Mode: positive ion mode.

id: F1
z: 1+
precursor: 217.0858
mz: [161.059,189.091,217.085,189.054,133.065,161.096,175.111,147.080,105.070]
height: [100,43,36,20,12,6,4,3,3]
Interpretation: Composition C13H13O3+; not identified further. Confidence 1.00. Retention 352 s.

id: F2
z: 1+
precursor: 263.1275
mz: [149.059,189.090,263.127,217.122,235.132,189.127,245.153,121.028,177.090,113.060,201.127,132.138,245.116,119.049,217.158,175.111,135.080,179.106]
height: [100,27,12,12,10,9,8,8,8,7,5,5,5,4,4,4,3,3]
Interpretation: Composition C15H19O4+; not identified further. Confidence 1.00. Retention 449 s.

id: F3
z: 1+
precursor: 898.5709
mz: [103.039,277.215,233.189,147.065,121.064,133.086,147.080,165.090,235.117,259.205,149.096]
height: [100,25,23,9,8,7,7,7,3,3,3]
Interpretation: Ion C44H84NO17+, likely [M+NH4]+ of C44H80O17; structure open. Confidence 0.97. Retention 909 s.
Possible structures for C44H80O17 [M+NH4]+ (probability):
  CCCCCCCCc1ccc(OCCOCCOCCOCCOCCOCCOCCOCCOCCOCCOCCOCCOCCOCCOCC(=O)O)cc1, p=0.19
  CC(C)(C)CC(C)(C)c1ccc(OCCOCCOCCOCCOCCOCCOCCOCCOCCOCCOCCOCCOCCOCCOCC(=O)O)cc1 (in silico), p=0.09
  something else, p=0.72

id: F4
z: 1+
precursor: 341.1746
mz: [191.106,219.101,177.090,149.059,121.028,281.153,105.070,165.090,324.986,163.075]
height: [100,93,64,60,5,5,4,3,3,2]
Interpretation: Composition C21H25O4+; not identified further. Class: Organooxygen compounds. Confidence 1.00. Retention 738 s.

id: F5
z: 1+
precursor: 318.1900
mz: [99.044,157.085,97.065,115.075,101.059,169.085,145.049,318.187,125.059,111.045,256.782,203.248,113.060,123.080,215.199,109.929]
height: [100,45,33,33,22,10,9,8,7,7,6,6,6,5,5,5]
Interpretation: Ion C15H28NO6+, likely [M+NH4]+ of C15H24O6; structure open. Confidence 0.92. Retention 100 s.

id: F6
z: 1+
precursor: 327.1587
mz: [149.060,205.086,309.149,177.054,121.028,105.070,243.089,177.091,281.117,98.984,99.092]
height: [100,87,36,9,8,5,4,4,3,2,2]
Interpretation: Composition C20H23O4+; not identified further. Class: Organooxygen compounds. Confidence 1.00. Retention 613 s.

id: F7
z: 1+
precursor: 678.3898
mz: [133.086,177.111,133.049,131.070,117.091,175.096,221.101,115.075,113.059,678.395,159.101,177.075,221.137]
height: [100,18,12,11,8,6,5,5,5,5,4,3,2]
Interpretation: Ion C29H60NO16+, likely [M+NH4]+ of C29H56O16; structure open. Confidence 0.92. Retention 288 s.
Possible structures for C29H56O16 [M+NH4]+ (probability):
  C=COCCOCCOCCOCCOCCOCCOCCOCCOCCOCCOCCOCCOCCOC(=O)O (in silico), p=0.07
  CC(C)(C)OC(=O)COCCOCCOCCOCCOCCOCCOCCOCCOCCOCCOCCOC(=O)O (in silico), p=0.05
  something else, p=0.88

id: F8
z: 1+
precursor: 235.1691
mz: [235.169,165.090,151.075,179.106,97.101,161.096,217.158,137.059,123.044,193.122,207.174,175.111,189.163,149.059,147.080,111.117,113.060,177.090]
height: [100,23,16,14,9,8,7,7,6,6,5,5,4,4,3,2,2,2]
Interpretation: Composition C15H23O2+; not identified further. Confidence 1.00. Retention 839 s.

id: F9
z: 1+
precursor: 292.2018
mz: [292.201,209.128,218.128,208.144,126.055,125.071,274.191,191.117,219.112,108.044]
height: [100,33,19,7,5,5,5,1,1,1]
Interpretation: Ion C16H26N3O2+, likely [M+H]+ of C16H25N3O2; structure open. Class: Organonitrogen compounds. Confidence 0.98. Retention 477 s.

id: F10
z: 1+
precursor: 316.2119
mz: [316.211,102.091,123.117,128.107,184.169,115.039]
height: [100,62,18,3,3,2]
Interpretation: Ion C16H30NO5+, likely [M+H]+ of C16H29NO5; structure open. Class: Fatty Acyls. Confidence 0.90. Retention 285 s.
Possible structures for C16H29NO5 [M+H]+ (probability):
  COC(=O)CCC(=O)OCCN1C(C)(C)CC(O)CC1(C)C, p=0.11
  CC1(C)CC(OC(=O)CCCC(=O)O)CC(C)(C)N1CCO (in silico), p=0.03
  COC(=O)CCC(=O)OC1CC(C)(C)N(CCO)C(C)(C)C1 (in silico), p=0.03
  something else, p=0.83

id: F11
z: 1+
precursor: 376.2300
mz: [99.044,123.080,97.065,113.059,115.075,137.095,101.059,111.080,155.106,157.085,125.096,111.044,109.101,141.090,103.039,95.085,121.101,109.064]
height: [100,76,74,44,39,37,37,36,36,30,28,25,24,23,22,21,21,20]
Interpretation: Ion C18H34NO7+, likely [M+NH4]+ of C18H30O7; structure open. Confidence 0.91. Retention 319 s.

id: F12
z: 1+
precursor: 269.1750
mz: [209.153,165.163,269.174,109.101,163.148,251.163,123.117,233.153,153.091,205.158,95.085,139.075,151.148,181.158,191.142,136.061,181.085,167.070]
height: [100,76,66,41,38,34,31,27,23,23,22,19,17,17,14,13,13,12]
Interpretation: Composition C15H25O4+; not identified further. Confidence 0.99. Retention 165 s.

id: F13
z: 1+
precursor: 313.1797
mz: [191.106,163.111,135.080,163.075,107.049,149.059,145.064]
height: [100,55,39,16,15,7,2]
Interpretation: Composition C20H25O3+; not identified further. Confidence 1.00. Retention 938 s.

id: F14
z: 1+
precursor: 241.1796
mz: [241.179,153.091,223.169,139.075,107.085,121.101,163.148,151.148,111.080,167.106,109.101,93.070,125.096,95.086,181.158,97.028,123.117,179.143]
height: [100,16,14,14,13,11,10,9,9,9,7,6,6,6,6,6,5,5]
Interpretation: Composition C14H25O3+; not identified further. Confidence 1.00. Retention 567 s.

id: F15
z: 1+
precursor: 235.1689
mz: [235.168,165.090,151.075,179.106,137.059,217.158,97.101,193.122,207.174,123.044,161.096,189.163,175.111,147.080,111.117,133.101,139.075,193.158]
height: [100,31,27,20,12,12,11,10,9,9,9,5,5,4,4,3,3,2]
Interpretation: Composition C15H23O2+; not identified further. Confidence 1.00. Retention 904 s.

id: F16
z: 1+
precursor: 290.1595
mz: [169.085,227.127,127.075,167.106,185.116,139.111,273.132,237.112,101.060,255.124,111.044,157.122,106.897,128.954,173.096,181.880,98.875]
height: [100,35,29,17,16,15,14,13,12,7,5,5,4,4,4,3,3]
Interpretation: Composition C13H24NO6+; not identified further. Confidence 0.99. Retention 42 s.

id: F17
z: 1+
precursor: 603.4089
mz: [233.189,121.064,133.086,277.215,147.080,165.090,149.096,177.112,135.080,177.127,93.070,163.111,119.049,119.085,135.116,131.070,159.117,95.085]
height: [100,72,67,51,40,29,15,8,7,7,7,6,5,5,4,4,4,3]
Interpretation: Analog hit: Nonoxynol-9 | CCCCCCCCCc1ccc(OCCOCCOCCOCCOCCOCCOCCOCCOCCO)cc1 | [M+H]+ | delta -14.0157 | -CH2. Likely C32H58O10, observed as [M+H]+. Treat the relationship as a lead only. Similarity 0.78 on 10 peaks. Retention 888 s.

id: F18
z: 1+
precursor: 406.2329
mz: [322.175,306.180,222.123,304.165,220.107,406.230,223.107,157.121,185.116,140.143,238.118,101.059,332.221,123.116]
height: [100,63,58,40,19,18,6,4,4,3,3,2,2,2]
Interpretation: Ion C21H32N3O5+, likely [M+H]+ of C21H31N3O5; structure open. Confidence 0.91. Retention 631 s.

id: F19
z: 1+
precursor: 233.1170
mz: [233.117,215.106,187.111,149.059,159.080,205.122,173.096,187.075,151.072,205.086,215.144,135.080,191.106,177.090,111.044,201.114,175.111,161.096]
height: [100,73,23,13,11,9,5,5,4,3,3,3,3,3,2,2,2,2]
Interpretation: Composition C14H17O3+; not identified further. Confidence 0.99. Retention 438 s.

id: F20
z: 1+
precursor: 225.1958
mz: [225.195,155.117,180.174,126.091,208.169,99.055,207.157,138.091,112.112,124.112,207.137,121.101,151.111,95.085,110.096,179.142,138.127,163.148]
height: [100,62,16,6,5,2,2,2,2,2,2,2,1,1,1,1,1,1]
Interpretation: Ion C13H25N2O+, likely [M+H]+ of C13H24N2O; structure open. Confidence 0.82. Retention 413 s.

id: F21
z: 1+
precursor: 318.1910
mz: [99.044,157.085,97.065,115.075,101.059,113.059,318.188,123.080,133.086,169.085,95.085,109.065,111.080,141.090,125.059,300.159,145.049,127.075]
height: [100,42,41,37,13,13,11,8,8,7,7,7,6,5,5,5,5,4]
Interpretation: Ion C15H28NO6+, likely [M+NH4]+ of C15H24O6; structure open. Confidence 0.93. Retention 183 s.

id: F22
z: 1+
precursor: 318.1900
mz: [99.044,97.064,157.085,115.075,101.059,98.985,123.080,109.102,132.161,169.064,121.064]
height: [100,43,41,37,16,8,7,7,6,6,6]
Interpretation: Ion C15H28NO6+, likely [M+NH4]+ of C15H24O6; structure open. Confidence 0.91. Retention 33 s.

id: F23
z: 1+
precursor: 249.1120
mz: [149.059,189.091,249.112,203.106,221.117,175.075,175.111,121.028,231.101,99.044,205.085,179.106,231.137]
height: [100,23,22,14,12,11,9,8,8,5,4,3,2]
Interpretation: Composition C14H17O4+; not identified further. Confidence 1.00. Retention 354 s.

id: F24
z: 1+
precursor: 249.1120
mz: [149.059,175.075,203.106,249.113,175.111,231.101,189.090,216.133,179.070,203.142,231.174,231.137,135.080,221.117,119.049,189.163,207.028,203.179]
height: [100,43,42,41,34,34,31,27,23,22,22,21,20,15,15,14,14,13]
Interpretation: Ion C14H17O4+, likely [M+H]+ of C14H16O4; structure open. Confidence 0.82. Retention 421 s.

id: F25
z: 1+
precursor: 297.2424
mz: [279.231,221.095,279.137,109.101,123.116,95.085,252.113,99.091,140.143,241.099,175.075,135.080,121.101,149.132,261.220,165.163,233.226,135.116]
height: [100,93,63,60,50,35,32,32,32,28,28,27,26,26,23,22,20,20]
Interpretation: Composition C18H33O3+; not identified further. Confidence 0.99. Retention 744 s.

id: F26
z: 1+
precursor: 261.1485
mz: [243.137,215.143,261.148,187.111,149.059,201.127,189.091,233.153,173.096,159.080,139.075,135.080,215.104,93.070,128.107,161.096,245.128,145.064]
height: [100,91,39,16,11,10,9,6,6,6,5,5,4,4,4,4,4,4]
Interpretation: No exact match. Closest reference: parthenolide, C=C1C(=O)OC2C1CCC(C)=CCCC1(C)OC21 ([M+H-H2O]+ 231.1380), shifted by +30.0106 (+CH2O). Ion formula C16H21O3+. Treat the relationship as a lead only. Retention 623 s.

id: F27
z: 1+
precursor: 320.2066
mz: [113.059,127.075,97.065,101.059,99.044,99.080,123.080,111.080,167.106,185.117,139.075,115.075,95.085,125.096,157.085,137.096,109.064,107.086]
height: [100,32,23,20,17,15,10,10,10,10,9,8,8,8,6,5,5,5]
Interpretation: Ion C15H30NO6+, likely [M+NH4]+ of C15H26O6; structure open. Confidence 0.95. Retention 271 s.
Possible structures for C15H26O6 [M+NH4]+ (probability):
  CC1(C)OCC(C2OC(C)(C)OC2C2COC(C)(C)O2)O1, p=0.21
  something else, p=0.79

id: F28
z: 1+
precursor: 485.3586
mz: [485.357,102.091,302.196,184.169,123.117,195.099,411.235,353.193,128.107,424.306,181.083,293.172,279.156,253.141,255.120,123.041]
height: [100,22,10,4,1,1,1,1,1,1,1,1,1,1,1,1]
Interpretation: Ion C26H49N2O6+, likely [M+H]+ of C26H48N2O6; structure open. Confidence 0.95. Retention 339 s.
Possible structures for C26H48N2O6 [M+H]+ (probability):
  CC1(C)CC(OC(=O)CCC(=O)OC2CC(C)(C)N(CCO)C(C)(C)C2)CC(C)(C)N1CCO, p=0.49
  CCON1C(C)(C)CC(OC(=O)CCC(=O)OC2CC(C)(C)N(OCC)C(C)(C)C2)CC1(C)C, p=0.08
  something else, p=0.43

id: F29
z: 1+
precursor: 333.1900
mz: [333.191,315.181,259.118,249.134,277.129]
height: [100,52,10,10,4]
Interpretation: Ion C17H25N4O3+, likely [M+H]+ of C17H24N4O3; structure open. Confidence 0.99. Retention 401 s.
Possible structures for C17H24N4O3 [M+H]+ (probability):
  CN(C)c1cc2c(cc1NC(=O)C(C)(C)C)n(C)c(=O)c(=O)n2C, p=0.13
  CC(C)c1cnc2c(c1NC(=O)C(C)(C)C)c(=O)n(C)c(=O)n2C, p=0.07
  CCCc1cnc2c(c1NC(=O)C(C)(C)C)c(=O)n(C)c(=O)n2C, p=0.05
  something else, p=0.75

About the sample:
Species: Homo sapiens
MS platform: LTQ Orbitrap Velos
Study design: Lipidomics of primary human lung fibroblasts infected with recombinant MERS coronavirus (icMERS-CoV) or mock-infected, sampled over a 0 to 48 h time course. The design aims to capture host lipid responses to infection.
Treatment: icMERS-CoV infection
Material: primary lung fibroblasts
Time: 24 h
Method: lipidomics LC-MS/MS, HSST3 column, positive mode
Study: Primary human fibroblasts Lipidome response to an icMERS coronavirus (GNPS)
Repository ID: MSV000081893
